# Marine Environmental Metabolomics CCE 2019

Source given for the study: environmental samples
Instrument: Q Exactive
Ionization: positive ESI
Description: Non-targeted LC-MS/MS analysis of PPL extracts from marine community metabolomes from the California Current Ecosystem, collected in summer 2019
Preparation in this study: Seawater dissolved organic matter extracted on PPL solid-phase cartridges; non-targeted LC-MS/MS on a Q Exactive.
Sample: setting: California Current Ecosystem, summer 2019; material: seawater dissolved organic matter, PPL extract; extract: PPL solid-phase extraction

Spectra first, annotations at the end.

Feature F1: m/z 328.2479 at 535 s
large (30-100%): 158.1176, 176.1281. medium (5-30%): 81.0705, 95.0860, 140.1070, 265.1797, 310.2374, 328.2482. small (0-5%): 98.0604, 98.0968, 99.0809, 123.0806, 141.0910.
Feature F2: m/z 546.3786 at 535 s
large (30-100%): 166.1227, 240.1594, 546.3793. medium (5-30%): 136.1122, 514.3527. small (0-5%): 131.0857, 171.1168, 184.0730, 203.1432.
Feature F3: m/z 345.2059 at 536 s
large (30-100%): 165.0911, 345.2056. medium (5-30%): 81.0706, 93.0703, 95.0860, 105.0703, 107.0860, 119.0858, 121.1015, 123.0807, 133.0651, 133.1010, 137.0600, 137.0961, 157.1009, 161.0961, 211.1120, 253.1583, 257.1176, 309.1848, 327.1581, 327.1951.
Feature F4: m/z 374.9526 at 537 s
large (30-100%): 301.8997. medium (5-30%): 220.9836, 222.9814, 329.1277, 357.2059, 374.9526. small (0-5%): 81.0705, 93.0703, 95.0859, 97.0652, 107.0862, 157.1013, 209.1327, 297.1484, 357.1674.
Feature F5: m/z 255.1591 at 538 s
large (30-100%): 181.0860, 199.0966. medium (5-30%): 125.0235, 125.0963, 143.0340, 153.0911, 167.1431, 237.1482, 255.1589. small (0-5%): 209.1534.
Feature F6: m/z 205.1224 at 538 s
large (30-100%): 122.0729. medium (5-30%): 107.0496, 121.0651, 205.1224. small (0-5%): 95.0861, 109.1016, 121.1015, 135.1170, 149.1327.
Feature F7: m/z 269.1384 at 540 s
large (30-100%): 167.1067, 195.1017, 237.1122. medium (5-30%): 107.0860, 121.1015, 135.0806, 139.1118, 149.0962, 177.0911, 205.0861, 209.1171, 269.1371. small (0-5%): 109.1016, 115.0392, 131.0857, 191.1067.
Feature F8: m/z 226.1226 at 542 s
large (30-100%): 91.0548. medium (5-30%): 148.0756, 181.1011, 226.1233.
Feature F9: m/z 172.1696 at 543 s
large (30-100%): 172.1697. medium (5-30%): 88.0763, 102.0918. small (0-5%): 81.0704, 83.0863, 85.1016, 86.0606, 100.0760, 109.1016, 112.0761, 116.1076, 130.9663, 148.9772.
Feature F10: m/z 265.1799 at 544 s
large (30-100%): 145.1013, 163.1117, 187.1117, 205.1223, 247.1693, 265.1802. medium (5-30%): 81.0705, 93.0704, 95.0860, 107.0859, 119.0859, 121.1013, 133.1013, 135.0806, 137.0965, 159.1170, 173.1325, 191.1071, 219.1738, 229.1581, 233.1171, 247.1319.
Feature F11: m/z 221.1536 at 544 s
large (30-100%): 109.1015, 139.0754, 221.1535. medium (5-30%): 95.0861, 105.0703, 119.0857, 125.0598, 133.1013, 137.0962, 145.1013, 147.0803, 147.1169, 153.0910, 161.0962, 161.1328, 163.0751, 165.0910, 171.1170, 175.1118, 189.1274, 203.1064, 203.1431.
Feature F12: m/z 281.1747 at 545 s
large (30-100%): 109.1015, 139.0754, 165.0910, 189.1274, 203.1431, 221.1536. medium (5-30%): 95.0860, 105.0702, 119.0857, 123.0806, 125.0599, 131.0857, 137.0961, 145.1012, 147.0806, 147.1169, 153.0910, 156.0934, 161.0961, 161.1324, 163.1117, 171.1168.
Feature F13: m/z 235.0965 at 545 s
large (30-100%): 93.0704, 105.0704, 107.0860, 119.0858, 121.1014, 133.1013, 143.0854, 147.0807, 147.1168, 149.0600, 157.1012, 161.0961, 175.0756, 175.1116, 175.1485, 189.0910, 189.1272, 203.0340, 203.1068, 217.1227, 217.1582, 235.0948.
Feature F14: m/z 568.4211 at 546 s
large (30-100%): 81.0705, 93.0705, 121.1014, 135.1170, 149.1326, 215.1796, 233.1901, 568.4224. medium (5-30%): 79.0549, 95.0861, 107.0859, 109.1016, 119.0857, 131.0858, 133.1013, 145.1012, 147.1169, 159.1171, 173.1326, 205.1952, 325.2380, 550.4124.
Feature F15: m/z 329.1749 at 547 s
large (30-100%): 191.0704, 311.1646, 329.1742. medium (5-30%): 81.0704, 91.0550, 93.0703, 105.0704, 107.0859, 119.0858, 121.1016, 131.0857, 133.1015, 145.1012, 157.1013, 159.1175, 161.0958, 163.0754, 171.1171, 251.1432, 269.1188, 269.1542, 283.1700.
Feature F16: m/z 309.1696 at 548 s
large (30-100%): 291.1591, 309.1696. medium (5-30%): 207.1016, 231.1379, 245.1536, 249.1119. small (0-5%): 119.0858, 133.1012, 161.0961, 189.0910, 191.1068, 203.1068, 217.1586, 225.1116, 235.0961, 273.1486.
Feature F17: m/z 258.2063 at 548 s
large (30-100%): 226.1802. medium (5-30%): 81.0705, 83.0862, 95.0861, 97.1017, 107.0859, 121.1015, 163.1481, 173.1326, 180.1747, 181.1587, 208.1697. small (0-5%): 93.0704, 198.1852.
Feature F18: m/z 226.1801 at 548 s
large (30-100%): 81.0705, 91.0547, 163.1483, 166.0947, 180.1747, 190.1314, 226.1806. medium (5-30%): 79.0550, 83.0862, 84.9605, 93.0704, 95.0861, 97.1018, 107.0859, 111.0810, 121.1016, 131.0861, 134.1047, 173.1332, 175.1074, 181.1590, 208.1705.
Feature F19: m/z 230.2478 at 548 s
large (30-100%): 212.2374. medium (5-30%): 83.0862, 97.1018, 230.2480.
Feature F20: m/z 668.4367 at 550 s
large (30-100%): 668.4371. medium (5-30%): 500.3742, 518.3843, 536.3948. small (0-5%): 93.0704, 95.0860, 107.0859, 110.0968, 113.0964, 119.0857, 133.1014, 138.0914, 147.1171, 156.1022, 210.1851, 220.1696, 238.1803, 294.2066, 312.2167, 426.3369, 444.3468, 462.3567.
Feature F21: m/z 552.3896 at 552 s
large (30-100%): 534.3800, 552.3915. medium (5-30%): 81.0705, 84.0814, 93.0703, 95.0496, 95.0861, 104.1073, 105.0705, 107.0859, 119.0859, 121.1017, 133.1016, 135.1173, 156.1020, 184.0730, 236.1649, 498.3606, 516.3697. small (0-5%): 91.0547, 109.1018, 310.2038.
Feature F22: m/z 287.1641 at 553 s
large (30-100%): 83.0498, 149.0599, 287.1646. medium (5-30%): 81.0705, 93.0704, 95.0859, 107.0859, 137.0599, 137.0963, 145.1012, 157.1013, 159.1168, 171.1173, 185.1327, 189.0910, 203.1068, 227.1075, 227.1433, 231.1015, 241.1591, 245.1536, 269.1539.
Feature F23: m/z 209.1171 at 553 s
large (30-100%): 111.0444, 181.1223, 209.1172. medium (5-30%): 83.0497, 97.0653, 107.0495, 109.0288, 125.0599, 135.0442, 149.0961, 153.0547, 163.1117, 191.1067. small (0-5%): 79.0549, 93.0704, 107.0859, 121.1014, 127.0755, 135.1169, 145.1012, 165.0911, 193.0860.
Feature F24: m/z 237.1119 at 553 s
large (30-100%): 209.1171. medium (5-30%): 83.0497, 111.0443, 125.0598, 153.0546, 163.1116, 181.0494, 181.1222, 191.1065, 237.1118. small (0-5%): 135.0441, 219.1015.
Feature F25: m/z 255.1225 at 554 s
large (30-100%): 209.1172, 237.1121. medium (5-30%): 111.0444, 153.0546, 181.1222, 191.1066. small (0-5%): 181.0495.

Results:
F1 (328.2479): C18H33NO4, [M+H]+: CC(C)CC1NC(=O)CCCCCCCC(C)OC(=O)CC1O or an isomer (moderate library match).
Assigned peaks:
  m/z 328.2482 C18H34NO4+ precursor
  m/z 176.1281 C8H18NO3+
  m/z 158.1176 C8H16NO2+
  m/z 140.1070 C8H14NO+
  m/z 123.0806 C8H11O+
F2 (546.3786): Tentative composition C32H52NO6+.
Assigned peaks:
  m/z 546.3793 C32H52NO6+ precursor
  m/z 514.3527 C31H48NO5+
  m/z 240.1594 C13H22NO3+
  m/z 166.1227 C10H16NO+
  m/z 136.1122 C9H14N+
  m/z 131.0857 C10H11+
F3 (345.2059): Ion formula C21H29O4+; adduct and structure open.
Assigned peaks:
  m/z 345.2056 C21H29O4+ precursor
  m/z 257.1176 C16H17O3+
  m/z 211.1120 C15H15O+
  m/z 165.0911 C10H13O2+
  m/z 161.0961 C11H13O+
  m/z 157.1009 C12H13+
  m/z 137.0961 C9H13O+
  m/z 137.0600 C8H9O2+
  m/z 133.0651 C9H9O+
  m/z 123.0807 C8H11O+
  m/z 121.1015 C9H13+
  m/z 119.0858 C9H11+
  m/z 107.0860 C8H11+
  m/z 105.0703 C8H9+
  m/z 95.0860 C7H11+
  m/z 93.0703 C7H9+
  m/z 81.0706 C6H9+
F4 (374.9526): Unknown.
F5 (255.1591): Likely formula C14H22O4 ([M+H]+, ion C14H23O4+).
Assigned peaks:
  m/z 255.1589 C14H23O4+ precursor
  m/z 209.1534 C13H21O2+
  m/z 199.0966 C10H15O4+
  m/z 181.0860 C10H13O3+
  m/z 167.1431 C11H19O+
  m/z 153.0911 C9H13O2+
  m/z 143.0340 C6H7O4+
  m/z 125.0963 C8H13O+
  m/z 125.0235 C6H5O3+
Chance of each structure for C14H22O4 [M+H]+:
  dibutyl hex-3-ynedioate, CCCCOC(=O)CC#CCC(=O)OCCCC 0.06
  dibutyl 2,3-dimethylidenebutanedioate, C=C(C(=C)C(=O)OCCCC)C(=O)OCCCC 0.05
  not listed 0.89
F6 (205.1224): Ion formula C13H17O2+; adduct and structure open.
Assigned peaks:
  m/z 205.1224 C13H17O2+ precursor
  m/z 149.1327 C11H17+
  m/z 122.0729 C8H10O+•
  m/z 121.0651 C8H9O+
  m/z 107.0496 C7H7O+
  m/z 95.0861 C7H11+
F7 (269.1384): Ion formula C14H21O5+; adduct and structure open.
Assigned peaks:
  m/z 269.1371 C14H21O5+ precursor
  m/z 237.1122 C13H17O4+
  m/z 209.1171 C12H17O3+
  m/z 205.0861 C12H13O3+
  m/z 195.1017 C11H15O3+
  m/z 177.0911 C11H13O2+
  m/z 167.1067 C10H15O2+
  m/z 149.0962 C10H13O+
  m/z 139.1118 C9H15O+
  m/z 135.0806 C9H11O+
  m/z 121.1015 C9H13+
  m/z 107.0860 C8H11+
F8 (226.1226): Ion formula C15H16NO+; adduct and structure open.
Assigned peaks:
  m/z 226.1233 C15H16NO+ precursor
  m/z 181.1011 C14H13+
  m/z 148.0756 C9H10NO+
  m/z 91.0548 C7H7+
F9 (172.1696): Likely formula C10H21NO ([M+H]+, ion C10H22NO+).
Assigned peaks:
  m/z 172.1697 C10H22NO+ precursor
  m/z 116.1076 C6H14NO+
  m/z 109.1016 C8H13+
  m/z 102.0918 C5H12NO+
  m/z 88.0763 C4H10NO+
Chance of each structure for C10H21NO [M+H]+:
  Decanamide, CCCCCCCCCC(N)=O 0.12
  N,N-Dimethyloctanamide, CCCCCCCC(=O)N(C)C 0.07
  not listed 0.81
F10 (265.1799): Ion formula C16H25O3+; adduct and structure open.
Assigned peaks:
  m/z 265.1802 C16H25O3+ precursor
  m/z 247.1693 C16H23O2+
  m/z 205.1223 C13H17O2+
  m/z 191.1071 C12H15O2+
  m/z 187.1117 C13H15O+
  m/z 173.1325 C13H17+
  m/z 163.1117 C11H15O+
  m/z 159.1170 C12H15+
  m/z 137.0965 C9H13O+
  m/z 135.0806 C9H11O+
  m/z 121.1013 C9H13+
  m/z 119.0859 C9H11+
  m/z 107.0859 C8H11+
  m/z 95.0860 C7H11+
  m/z 93.0704 C7H9+
  m/z 81.0705 C6H9+
F11 (221.1536): Ion formula C14H21O2+; adduct and structure open. Co-elutes with F12, which gives this ion as a fragment: possibly formed in the source.
Assigned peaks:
  m/z 221.1535 C14H21O2+ precursor
  m/z 203.1431 C14H19O+
  m/z 189.1274 C13H17O+
  m/z 175.1118 C12H15O+
  m/z 171.1170 C13H15+
  m/z 165.0910 C10H13O2+
  m/z 163.0751 C10H11O2+
  m/z 161.1328 C12H17+
  m/z 161.0962 C11H13O+
  m/z 153.0910 C9H13O2+
  m/z 147.1169 C11H15+
  m/z 147.0803 C10H11O+
  m/z 139.0754 C8H11O2+
  m/z 137.0962 C9H13O+
  m/z 125.0598 C7H9O2+
  m/z 119.0857 C9H11+
  m/z 109.1015 C8H13+
  m/z 105.0703 C8H9+
  m/z 95.0861 C7H11+
F12 (281.1747): Likely formula C16H24O4 ([M+H]+, ion C16H25O4+).
Assigned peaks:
  m/z 221.1536 C14H21O2+
  m/z 203.1431 C14H19O+
  m/z 189.1274 C13H17O+
  m/z 171.1168 C13H15+
  m/z 165.0910 C10H13O2+
  m/z 163.1117 C11H15O+
  m/z 161.1324 C12H17+
  m/z 161.0961 C11H13O+
  m/z 153.0910 C9H13O2+
  m/z 147.1169 C11H15+
  m/z 147.0806 C10H11O+
  m/z 139.0754 C8H11O2+
  m/z 137.0961 C9H13O+
  m/z 131.0857 C10H11+
  m/z 125.0599 C7H9O2+
  m/z 123.0806 C8H11O+
  m/z 119.0857 C9H11+
  m/z 109.1015 C8H13+
  m/z 105.0702 C8H9+
  m/z 95.0860 C7H11+
F13 (235.0965): Ion formula C13H15O4+; adduct and structure open.
Assigned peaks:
  m/z 235.0948 C13H15O4+ precursor
  m/z 189.0910 C12H13O2+
  m/z 175.0756 C11H11O2+
  m/z 161.0961 C11H13O+
  m/z 157.1012 C12H13+
  m/z 149.0600 C9H9O2+
  m/z 147.1168 C11H15+
  m/z 147.0807 C10H11O+
  m/z 143.0854 C11H11+
  m/z 121.1014 C9H13+
  m/z 119.0858 C9H11+
  m/z 107.0860 C8H11+
  m/z 105.0704 C8H9+
  m/z 93.0704 C7H9+
F14 (568.4211): Tentative composition C32H58NO7+.
Assigned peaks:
  m/z 568.4224 C32H58NO7+ precursor
  m/z 550.4124 C32H56NO6+
  m/z 325.2380 C19H33O4+
  m/z 233.1901 C16H25O+
  m/z 215.1796 C16H23+
  m/z 205.1952 C15H25+
  m/z 173.1326 C13H17+
  m/z 159.1171 C12H15+
  m/z 149.1326 C11H17+
  m/z 147.1169 C11H15+
  m/z 135.1170 C10H15+
  m/z 131.0858 C10H11+
  m/z 121.1014 C9H13+
  m/z 119.0857 C9H11+
  m/z 109.1016 C8H13+
  m/z 107.0859 C8H11+
  m/z 95.0861 C7H11+
  m/z 93.0705 C7H9+
  m/z 81.0705 C6H9+
  m/z 79.0549 C6H7+
F15 (329.1749): Ion formula C20H25O4+; adduct and structure open.
Assigned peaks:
  m/z 329.1742 C20H25O4+ precursor
  m/z 311.1646 C20H23O3+
  m/z 283.1700 C19H23O2+
  m/z 269.1542 C18H21O2+
  m/z 269.1188 C17H17O3+
  m/z 251.1432 C18H19O+
  m/z 191.0704 C11H11O3+
  m/z 171.1171 C13H15+
  m/z 163.0754 C10H11O2+
  m/z 161.0958 C11H13O+
  m/z 159.1175 C12H15+
  m/z 157.1013 C12H13+
  m/z 131.0857 C10H11+
  m/z 121.1016 C9H13+
  m/z 119.0858 C9H11+
  m/z 107.0859 C8H11+
  m/z 105.0704 C8H9+
  m/z 93.0703 C7H9+
  m/z 91.0550 C7H7+
  m/z 81.0704 C6H9+
F16 (309.1696): Likely formula C17H24O5 ([M+H]+, ion C17H25O5+).
Assigned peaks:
  m/z 309.1696 C17H25O5+ precursor
  m/z 291.1591 C17H23O4+
  m/z 245.1536 C16H21O2+
  m/z 231.1379 C15H19O2+
  m/z 207.1016 C12H15O3+
  m/z 191.1068 C12H15O2+
  m/z 161.0961 C11H13O+
F17 (258.2063): Ion formula C14H28NO3+; adduct and structure open. Class: Fatty Acyls.
Assigned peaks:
  m/z 226.1802 C13H24NO2+
  m/z 208.1697 C13H22NO+
  m/z 181.1587 C12H21O+
  m/z 180.1747 C12H22N+
  m/z 173.1326 C13H17+
  m/z 163.1481 C12H19+
  m/z 121.1015 C9H13+
  m/z 107.0859 C8H11+
  m/z 97.1017 C7H13+
  m/z 95.0861 C7H11+
  m/z 93.0704 C7H9+
  m/z 83.0862 C6H11+
  m/z 81.0705 C6H9+
F18 (226.1801): Ion formula C13H24NO2+; adduct and structure open.
Assigned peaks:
  m/z 226.1806 C13H24NO2+ precursor
  m/z 208.1705 C13H22NO+
  m/z 181.1590 C12H21O+
  m/z 180.1747 C12H22N+
  m/z 173.1332 C13H17+
  m/z 163.1483 C12H19+
  m/z 131.0861 C10H11+
  m/z 121.1016 C9H13+
  m/z 111.0810 C7H11O+
  m/z 107.0859 C8H11+
  m/z 97.1018 C7H13+
  m/z 95.0861 C7H11+
  m/z 93.0704 C7H9+
  m/z 91.0547 C7H7+
  m/z 83.0862 C6H11+
  m/z 81.0705 C6H9+
  m/z 79.0550 C6H7+
Chance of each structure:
  13-amino-13-oxotridecanoic acid, NC(=O)CCCCCCCCCCCC(=O)O as [M+H-H2O]+ (in silico) 0.07
  12-cyanododecanoic acid, N#CCCCCCCCCCCCC(=O)O as [M+H]+ 0.04
  not listed 0.89
F19 (230.2478): Likely formula C14H31NO ([M+H]+, ion C14H32NO+).
Assigned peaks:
  m/z 230.2480 C14H32NO+ precursor
  m/z 212.2374 C14H30N+
  m/z 97.1018 C7H13+
  m/z 83.0862 C6H11+
F20 (668.4367): Tentative composition C36H62NO10+.
Assigned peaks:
  m/z 668.4371 C36H62NO10+ precursor
  m/z 536.3948 C31H54NO6+
  m/z 518.3843 C31H52NO5+
  m/z 500.3742 C31H50NO4+
  m/z 426.3369 C28H44NO2+
  m/z 294.2066 C17H28NO3+
  m/z 238.1803 C14H24NO2+
  m/z 220.1696 C14H22NO+
  m/z 210.1851 C13H24NO+
  m/z 156.1022 C8H14NO2+
  m/z 147.1171 C11H15+
  m/z 138.0914 C8H12NO+
  m/z 119.0857 C9H11+
  m/z 113.0964 C7H13O+
  m/z 110.0968 C7H12N+
  m/z 107.0859 C8H11+
  m/z 95.0860 C7H11+
  m/z 93.0704 C7H9+
F21 (552.3896): Ion formula C31H54NO7+; adduct and structure open.
Assigned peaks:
  m/z 552.3915 C31H54NO7+ precursor
  m/z 534.3800 C31H52NO6+
  m/z 516.3697 C31H50NO5+
  m/z 498.3606 C31H48NO4+
  m/z 236.1649 C14H22NO2+
  m/z 184.0730 C9H12O4+•
  m/z 156.1020 C8H14NO2+
  m/z 135.1173 C10H15+
  m/z 121.1017 C9H13+
  m/z 119.0859 C9H11+
  m/z 109.1018 C8H13+
  m/z 107.0859 C8H11+
  m/z 105.0705 C8H9+
  m/z 104.1073 C5H14NO+
  m/z 95.0861 C7H11+
  m/z 95.0496 C6H7O+
  m/z 93.0703 C7H9+
  m/z 91.0547 C7H7+
  m/z 84.0814 C5H10N+
  m/z 81.0705 C6H9+
F22 (287.1641): Ion formula C18H23O3+; adduct and structure open.
Assigned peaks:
  m/z 287.1646 C18H23O3+ precursor
  m/z 269.1539 C18H21O2+
  m/z 245.1536 C16H21O2+
  m/z 241.1591 C17H21O+
  m/z 231.1015 C14H15O3+
  m/z 227.1433 C16H19O+
  m/z 227.1075 C15H15O2+
  m/z 203.1068 C13H15O2+
  m/z 189.0910 C12H13O2+
  m/z 185.1327 C14H17+
  m/z 171.1173 C13H15+
  m/z 159.1168 C12H15+
  m/z 157.1013 C12H13+
  m/z 149.0599 C9H9O2+
  m/z 137.0963 C9H13O+
  m/z 137.0599 C8H9O2+
  m/z 107.0859 C8H11+
  m/z 95.0859 C7H11+
  m/z 93.0704 C7H9+
  m/z 83.0498 C5H7O+
  m/z 81.0705 C6H9+
F23 (209.1171): Ion formula C12H17O3+; adduct and structure open.
Assigned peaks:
  m/z 209.1172 C12H17O3+ precursor
  m/z 193.0860 C11H13O3+
  m/z 191.1067 C12H15O2+
  m/z 181.1223 C11H17O2+
  m/z 165.0911 C10H13O2+
  m/z 163.1117 C11H15O+
  m/z 153.0547 C8H9O3+
  m/z 149.0961 C10H13O+
  m/z 135.1169 C10H15+
  m/z 135.0442 C8H7O2+
  m/z 127.0755 C7H11O2+
  m/z 125.0599 C7H9O2+
  m/z 121.1014 C9H13+
  m/z 111.0444 C6H7O2+
  m/z 109.0288 C6H5O2+
  m/z 107.0859 C8H11+
  m/z 107.0495 C7H7O+
  m/z 97.0653 C6H9O+
  m/z 93.0704 C7H9+
  m/z 83.0497 C5H7O+
  m/z 79.0549 C6H7+
F24 (237.1119): Ion formula C13H17O4+; adduct and structure open.
Assigned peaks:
  m/z 237.1118 C13H17O4+ precursor
  m/z 209.1171 C12H17O3+
  m/z 191.1065 C12H15O2+
  m/z 181.1222 C11H17O2+
  m/z 181.0494 C9H9O4+
  m/z 163.1116 C11H15O+
  m/z 153.0546 C8H9O3+
  m/z 125.0598 C7H9O2+
  m/z 111.0443 C6H7O2+
  m/z 83.0497 C5H7O+
Chance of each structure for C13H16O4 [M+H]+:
  CC1(C)CC(=O)C2=C(C1)OC1OC(=O)CC21C 0.06
  CC1(C)CC(=O)C2=C(C1)OC1(CCC(=O)O1)C2 0.06
  not listed 0.88
F25 (255.1225): Ion formula C13H19O5+; adduct and structure open.
Assigned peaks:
  m/z 237.1121 C13H17O4+
  m/z 209.1172 C12H17O3+
  m/z 191.1066 C12H15O2+
  m/z 181.1222 C11H17O2+
  m/z 153.0546 C8H9O3+
  m/z 111.0444 C6H7O2+
